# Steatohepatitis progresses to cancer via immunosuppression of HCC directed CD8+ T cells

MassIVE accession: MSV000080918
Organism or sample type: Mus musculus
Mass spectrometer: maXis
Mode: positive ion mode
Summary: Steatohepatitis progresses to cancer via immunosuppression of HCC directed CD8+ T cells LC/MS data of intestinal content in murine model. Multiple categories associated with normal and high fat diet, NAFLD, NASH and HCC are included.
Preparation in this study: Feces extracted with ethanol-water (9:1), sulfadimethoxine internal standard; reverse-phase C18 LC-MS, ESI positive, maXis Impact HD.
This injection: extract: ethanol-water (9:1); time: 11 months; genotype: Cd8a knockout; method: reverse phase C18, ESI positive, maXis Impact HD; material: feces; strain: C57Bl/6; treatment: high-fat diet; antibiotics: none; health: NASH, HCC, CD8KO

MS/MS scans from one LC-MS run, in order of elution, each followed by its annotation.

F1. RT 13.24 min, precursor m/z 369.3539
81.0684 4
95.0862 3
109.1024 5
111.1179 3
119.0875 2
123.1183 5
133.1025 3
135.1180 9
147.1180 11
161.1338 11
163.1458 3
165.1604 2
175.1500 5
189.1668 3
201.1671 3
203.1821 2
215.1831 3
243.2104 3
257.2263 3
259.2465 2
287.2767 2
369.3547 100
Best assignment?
The ion is C27H45+. Estimated probability 1.00.
Annotated peaks: 95.0862 = C7H11+; 109.1024 = C8H13+; 111.1179 = C8H15+; 119.0875 = C9H11+; 123.1183 = C9H15+; 133.1025 = C10H13+; 135.1180 = C10H15+; 147.1180 = C11H15+; 161.1338 = C12H17+; 175.1500 = C13H19+; 189.1668 = C14H21+; 201.1671 = C15H21+; 203.1821 = C15H23+; 215.1831 = C16H23+; 243.2104 = C18H27+; 257.2263 = C19H29+; 259.2465 = C19H31+; 287.2767 = C21H35+ (loss of C6H10); 369.3547 = C27H45+ (precursor)

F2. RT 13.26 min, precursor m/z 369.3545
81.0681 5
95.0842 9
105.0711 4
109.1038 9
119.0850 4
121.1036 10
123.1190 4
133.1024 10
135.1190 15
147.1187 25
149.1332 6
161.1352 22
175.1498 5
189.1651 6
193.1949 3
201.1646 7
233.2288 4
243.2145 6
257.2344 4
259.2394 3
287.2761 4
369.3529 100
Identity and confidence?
The ion is C27H45+. Class: Steroids and steroid derivatives. Estimated probability 1.00.
Annotated peaks: 105.0711 = C8H9+; 109.1038 = C8H13+; 119.0850 = C9H11+; 121.1036 = C9H13+; 123.1190 = C9H15+; 133.1024 = C10H13+; 135.1190 = C10H15+; 147.1187 = C11H15+; 149.1332 = C11H17+; 161.1352 = C12H17+; 175.1498 = C13H19+; 189.1651 = C14H21+; 193.1949 = C14H25+; 201.1646 = C15H21+; 233.2288 = C17H29+; 243.2145 = C18H27+; 287.2761 = C21H35+ (loss of C6H10); 369.3529 = C27H45+ (precursor)

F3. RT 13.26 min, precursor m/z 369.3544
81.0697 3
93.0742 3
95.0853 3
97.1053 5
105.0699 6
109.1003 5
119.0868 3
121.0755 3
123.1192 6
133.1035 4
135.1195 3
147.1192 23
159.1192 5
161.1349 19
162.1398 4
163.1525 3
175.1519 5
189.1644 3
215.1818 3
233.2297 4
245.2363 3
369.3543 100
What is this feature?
The ion is C27H45+. Class: Steroids and steroid derivatives. Estimated probability 1.00.
Annotated peaks: 81.0697 = C6H9+; 95.0853 = C7H11+; 105.0699 = C8H9+; 109.1003 = C8H13+; 119.0868 = C9H11+; 123.1192 = C9H15+; 133.1035 = C10H13+; 135.1195 = C10H15+; 147.1192 = C11H15+; 159.1192 = C12H15+; 161.1349 = C12H17+; 189.1644 = C14H21+; 215.1818 = C16H23+; 233.2297 = C17H29+; 369.3543 = C27H45+ (precursor)

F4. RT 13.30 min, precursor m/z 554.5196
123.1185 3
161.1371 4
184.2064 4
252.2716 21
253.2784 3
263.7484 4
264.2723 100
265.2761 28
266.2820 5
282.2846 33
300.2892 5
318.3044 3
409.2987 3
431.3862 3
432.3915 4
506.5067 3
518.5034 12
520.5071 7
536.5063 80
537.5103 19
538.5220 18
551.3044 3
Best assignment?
Likely formula C34H67NO4 ([M+H]+, ion C34H68NO4+). Class: Organooxygen compounds. Estimated probability 0.97.
Annotated peaks: 252.2716 = C17H34N+; 264.2723 = C18H34N+; 282.2846 = C18H36NO+; 300.2892 = C18H38NO2+; 518.5034 = C34H64NO2+ (loss of 2 H2O); 536.5063 = C34H66NO3+ (loss of H2O)

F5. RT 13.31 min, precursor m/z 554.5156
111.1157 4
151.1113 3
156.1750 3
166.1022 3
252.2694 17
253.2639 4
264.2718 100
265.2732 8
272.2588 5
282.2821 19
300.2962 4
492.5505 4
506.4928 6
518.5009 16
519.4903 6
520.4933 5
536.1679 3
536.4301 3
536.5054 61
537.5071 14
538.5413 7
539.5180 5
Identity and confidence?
Likely formula C34H67NO4 ([M+H]+, ion C34H68NO4+). Estimated probability 0.94.
Annotated peaks: 252.2694 = C17H34N+; 264.2718 = C18H34N+; 272.2588 = C16H34NO2+; 282.2821 = C18H36NO+; 506.4928 = C33H64NO2+ (loss of CH4O2); 518.5009 = C34H64NO2+ (loss of 2 H2O); 536.5054 = C34H66NO3+ (loss of H2O)

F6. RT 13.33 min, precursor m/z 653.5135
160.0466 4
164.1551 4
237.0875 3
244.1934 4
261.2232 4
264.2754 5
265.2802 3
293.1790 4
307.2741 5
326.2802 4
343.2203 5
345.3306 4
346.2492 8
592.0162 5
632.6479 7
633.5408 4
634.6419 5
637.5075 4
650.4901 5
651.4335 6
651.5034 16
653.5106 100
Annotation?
Unassigned.

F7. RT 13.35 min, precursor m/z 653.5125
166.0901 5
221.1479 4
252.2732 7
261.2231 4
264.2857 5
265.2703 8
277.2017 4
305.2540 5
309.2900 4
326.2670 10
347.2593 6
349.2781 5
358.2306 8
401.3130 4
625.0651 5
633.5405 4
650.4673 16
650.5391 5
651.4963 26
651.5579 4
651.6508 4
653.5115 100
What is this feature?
No confident match or formula.

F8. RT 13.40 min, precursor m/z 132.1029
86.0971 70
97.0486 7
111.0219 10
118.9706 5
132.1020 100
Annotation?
Likely formula C6H13NO2 ([M+H]+, ion C6H14NO2+). Class: Carboxylic acids and derivatives. Estimated probability 0.95.
Possible structures for C6H13NO2 [M+H]+ (probability): Isoleucine, CCC(C)C(N)C(=O)O 0.30; Leucine, CC(C)CC(N)C(=O)O 0.05; something else 0.65
Annotated peaks: 86.0971 = C5H12N+ (loss of CH2O2); 132.1020 = C6H14NO2+ (precursor)

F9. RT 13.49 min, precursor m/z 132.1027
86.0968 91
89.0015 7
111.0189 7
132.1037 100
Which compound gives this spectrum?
Likely formula C6H13NO2 ([M+H]+, ion C6H14NO2+). Class: Carboxylic acids and derivatives. Estimated probability 0.93.
Possible structures for C6H13NO2 [M+H]+ (probability): Isoleucine, CCC(C)C(N)C(=O)O 0.30; Leucine, CC(C)CC(N)C(=O)O 0.05; something else 0.65
Annotated peaks: 86.0968 = C5H12N+ (loss of CH2O2); 132.1037 = C6H14NO2+ (precursor)

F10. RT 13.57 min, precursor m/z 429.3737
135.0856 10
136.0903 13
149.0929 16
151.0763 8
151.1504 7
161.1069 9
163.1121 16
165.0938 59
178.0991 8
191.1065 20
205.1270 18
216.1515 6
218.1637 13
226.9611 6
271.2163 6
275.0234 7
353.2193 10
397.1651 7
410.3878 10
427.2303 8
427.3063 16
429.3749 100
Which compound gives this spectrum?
The ion is C29H49O2+. Estimated probability 0.92.
Annotated peaks: 151.0763 = C9H11O2+; 151.1504 = C11H19+; 163.1121 = C11H15O+; 165.0938 = C10H13O2+; 191.1065 = C12H15O2+; 429.3749 = C29H49O2+ (precursor)

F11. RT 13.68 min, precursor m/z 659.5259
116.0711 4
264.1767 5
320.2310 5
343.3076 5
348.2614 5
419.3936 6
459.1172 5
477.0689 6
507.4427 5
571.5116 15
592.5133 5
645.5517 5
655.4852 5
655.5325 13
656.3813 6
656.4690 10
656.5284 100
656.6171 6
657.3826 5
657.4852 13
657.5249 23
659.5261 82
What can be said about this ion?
Not annotated.

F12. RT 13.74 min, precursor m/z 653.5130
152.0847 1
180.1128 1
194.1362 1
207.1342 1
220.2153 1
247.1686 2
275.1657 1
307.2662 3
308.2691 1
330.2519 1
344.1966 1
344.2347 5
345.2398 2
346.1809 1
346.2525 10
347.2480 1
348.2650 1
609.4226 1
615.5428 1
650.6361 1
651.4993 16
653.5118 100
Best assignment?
Unknown.

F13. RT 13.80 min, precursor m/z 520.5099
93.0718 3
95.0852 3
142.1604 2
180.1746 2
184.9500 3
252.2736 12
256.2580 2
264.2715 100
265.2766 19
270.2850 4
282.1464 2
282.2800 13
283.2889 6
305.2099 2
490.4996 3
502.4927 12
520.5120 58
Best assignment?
The ion is C34H66NO2+. Estimated probability 1.00.
Annotated peaks: 252.2736 = C17H34N+; 264.2715 = C18H34N+; 282.2800 = C18H36NO+; 520.5120 = C34H66NO2+ (precursor)

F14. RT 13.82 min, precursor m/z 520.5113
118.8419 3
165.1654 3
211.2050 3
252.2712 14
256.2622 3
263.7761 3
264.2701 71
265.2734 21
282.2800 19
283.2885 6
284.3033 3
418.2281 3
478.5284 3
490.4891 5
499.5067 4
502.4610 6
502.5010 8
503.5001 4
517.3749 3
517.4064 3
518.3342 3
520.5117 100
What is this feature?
The ion is C34H66NO2+. Class: Sphingolipids. Estimated probability 1.00.
Annotated peaks: 252.2712 = C17H34N+; 264.2701 = C18H34N+; 282.2800 = C18H36NO+; 502.5010 = C34H64NO+ (loss of H2O); 520.5117 = C34H66NO2+ (precursor)

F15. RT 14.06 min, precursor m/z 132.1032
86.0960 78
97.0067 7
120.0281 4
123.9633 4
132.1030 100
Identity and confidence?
Likely formula C6H13NO2 ([M+H]+, ion C6H14NO2+). Class: Carboxylic acids and derivatives. Estimated probability 0.97.
Possible structures for C6H13NO2 [M+H]+ (probability): Leucine, CC(C)CC(N)C(=O)O 0.36; Isoleucine, CCC(C)C(N)C(=O)O 0.03; something else 0.61
Annotated peaks: 86.0960 = C5H12N+ (loss of CH2O2); 132.1030 = C6H14NO2+ (precursor)

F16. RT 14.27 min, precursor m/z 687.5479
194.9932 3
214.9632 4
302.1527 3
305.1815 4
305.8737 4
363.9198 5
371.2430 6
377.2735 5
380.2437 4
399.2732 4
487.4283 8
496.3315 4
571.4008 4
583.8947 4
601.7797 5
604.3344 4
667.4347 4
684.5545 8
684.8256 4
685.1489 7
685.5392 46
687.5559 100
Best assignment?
Not annotated.

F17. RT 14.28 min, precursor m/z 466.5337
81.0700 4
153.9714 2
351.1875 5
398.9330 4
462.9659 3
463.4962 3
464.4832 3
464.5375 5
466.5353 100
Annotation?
No annotation.

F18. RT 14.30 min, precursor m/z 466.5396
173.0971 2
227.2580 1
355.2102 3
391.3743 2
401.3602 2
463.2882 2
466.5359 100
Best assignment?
Unknown.

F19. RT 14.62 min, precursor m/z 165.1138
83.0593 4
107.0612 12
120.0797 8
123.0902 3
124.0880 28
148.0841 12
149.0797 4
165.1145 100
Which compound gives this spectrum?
The ion is C8H13N4+. Estimated probability 1.00.
Annotated peaks: 83.0593 = C4H7N2+ (loss of C4H6N2); 107.0612 = C6H7N2+ (loss of C2H6N2); 124.0880 = C6H10N3+ (loss of C2H3N); 165.1145 = C8H13N4+ (precursor)

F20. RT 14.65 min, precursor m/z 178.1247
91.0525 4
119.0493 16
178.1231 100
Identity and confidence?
The ion is C11H16NO+. Estimated probability 1.00.
Possible structures for C11H16NO [M]+ (probability): trimethyl(phenacyl)azanium, C[N+](C)(C)CC(=O)c1ccccc1 0.15; (2-formylphenyl)methyl-trimethylazanium, C[N+](C)(C)Cc1ccccc1C=O 0.05; something else 0.80
Annotated peaks: 119.0493 = C8H7O+ (loss of C3H9N); 178.1231 = C11H16NO+ (precursor)
